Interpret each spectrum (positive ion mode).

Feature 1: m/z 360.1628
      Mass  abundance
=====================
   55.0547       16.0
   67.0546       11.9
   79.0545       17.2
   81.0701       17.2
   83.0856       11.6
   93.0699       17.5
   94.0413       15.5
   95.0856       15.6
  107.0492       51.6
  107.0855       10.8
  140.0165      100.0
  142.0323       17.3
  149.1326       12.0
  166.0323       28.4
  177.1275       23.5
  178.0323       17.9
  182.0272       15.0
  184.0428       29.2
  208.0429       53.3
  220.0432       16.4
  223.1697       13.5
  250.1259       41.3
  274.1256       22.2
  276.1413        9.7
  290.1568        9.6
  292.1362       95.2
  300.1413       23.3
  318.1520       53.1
Ion formula probably C20H26NO3S+. Elutes at 5.4 min.
Assigned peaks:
55.0547: C4H7+
67.0546: C5H7+
79.0545: C6H7+
81.0701: C6H9+
83.0856: C6H11+
93.0699: C7H9+
94.0413: C6H6O+•
95.0856: C7H11+
107.0492: C7H7O+
107.0855: C8H11+
140.0165: C6H6NOS+
142.0323: C6H8NOS+
149.1326: C11H17+
166.0323: C8H8NOS+ loss of C12H18O2
177.1275: C12H17O+ loss of C8H9NO2S
178.0323: C9H8NOS+ loss of C11H18O2
182.0272: C8H8NO2S+ loss of C12H18O
184.0428: C8H10NO2S+ loss of C12H16O
208.0429: C10H10NO2S+ loss of C10H16O
220.0432: C11H10NO2S+ loss of C9H16O
223.1697: C14H23O2+ loss of C6H3NOS
250.1259: C14H20NOS+ loss of C6H6O2
274.1256: C16H20NOS+ loss of C4H6O2
276.1413: C16H22NOS+ loss of C4H4O2
290.1568: C17H24NOS+ loss of C3H2O2
292.1362: C16H22NO2S+ loss of C4H4O
300.1413: C18H22NOS+ loss of C2H4O2
318.1520: C18H24NO2S+ loss of C2H2O
Chance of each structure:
domitroban, O=C(O)CCCC=CCC1C2CCC(C2)C1NS(=O)(=O)c1ccccc1 as [M+H-H2O]+: 0.25
O=C1NC(=O)C(Cc2ccc3c(c2)CCC(CC2CCCCC2)O3)S1 as [M+H]+: 0.04
other: 0.71

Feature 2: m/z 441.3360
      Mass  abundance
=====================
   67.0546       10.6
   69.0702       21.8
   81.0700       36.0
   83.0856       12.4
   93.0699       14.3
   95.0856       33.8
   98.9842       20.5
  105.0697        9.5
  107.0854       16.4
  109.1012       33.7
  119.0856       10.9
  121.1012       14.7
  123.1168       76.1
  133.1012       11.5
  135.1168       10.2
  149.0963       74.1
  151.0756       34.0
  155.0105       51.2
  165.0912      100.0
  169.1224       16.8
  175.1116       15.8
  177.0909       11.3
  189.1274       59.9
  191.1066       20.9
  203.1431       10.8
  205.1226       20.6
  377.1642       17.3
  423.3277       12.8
Ion formula C29H45O3+; adduct and structure open. Class: Prenol lipids. Elutes at 5.4 min.
Assigned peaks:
67.0546: C5H7+
69.0702: C5H9+
81.0700: C6H9+
83.0856: C6H11+
93.0699: C7H9+
95.0856: C7H11+
105.0697: C8H9+
107.0854: C8H11+
109.1012: C8H13+
119.0856: C9H11+
123.1168: C9H15+
135.1168: C10H15+
149.0963: C10H13O+
151.0756: C9H11O2+
165.0912: C10H13O2+
169.1224: C10H17O2+
175.1116: C12H15O+
177.0909: C11H13O2+
189.1274: C13H17O+
191.1066: C12H15O2+
203.1431: C14H19O+
205.1226: C13H17O2+

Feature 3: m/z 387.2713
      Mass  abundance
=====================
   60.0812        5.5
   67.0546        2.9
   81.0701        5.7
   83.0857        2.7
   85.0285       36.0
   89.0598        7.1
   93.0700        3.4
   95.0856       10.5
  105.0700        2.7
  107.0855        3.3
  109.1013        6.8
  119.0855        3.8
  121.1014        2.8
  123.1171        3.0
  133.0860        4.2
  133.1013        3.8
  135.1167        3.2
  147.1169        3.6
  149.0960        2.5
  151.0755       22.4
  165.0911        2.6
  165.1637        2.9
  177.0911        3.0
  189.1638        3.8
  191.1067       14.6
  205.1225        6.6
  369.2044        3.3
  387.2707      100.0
Ion C19H40NaO6+, likely [M+Na]+ of C19H40O6; structure open. Class: Organooxygen compounds. Another ion of the same compound would help confirm this. Elutes at 5.5 min.
Assigned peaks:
67.0546: C5H7+
81.0701: C6H9+
83.0857: C6H11+
85.0285: C4H5O2+
89.0598: C4H9O2+
93.0700: C7H9+
95.0856: C7H11+
105.0700: C8H9+
107.0855: C8H11+
109.1013: C8H13+
119.0855: C9H11+
123.1171: C9H15+
135.1167: C10H15+
147.1169: C11H15+
149.0960: C10H13O+
151.0755: C9H11O2+
165.0911: C10H13O2+
165.1637: C12H21+
189.1638: C14H21+ loss of C5H19NaO6
387.2707: precursor

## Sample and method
Organism: Homo sapiens
Instrument: Q Exactive
Study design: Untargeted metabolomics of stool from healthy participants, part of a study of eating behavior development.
This injection: clinical group: healthy; method: C18 RP-UHPLC, Q Exactive, positive mode; material: stool; extract: ethanol-water (9:1)
Title: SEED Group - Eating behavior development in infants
Keywords: Metabolomics
MassIVE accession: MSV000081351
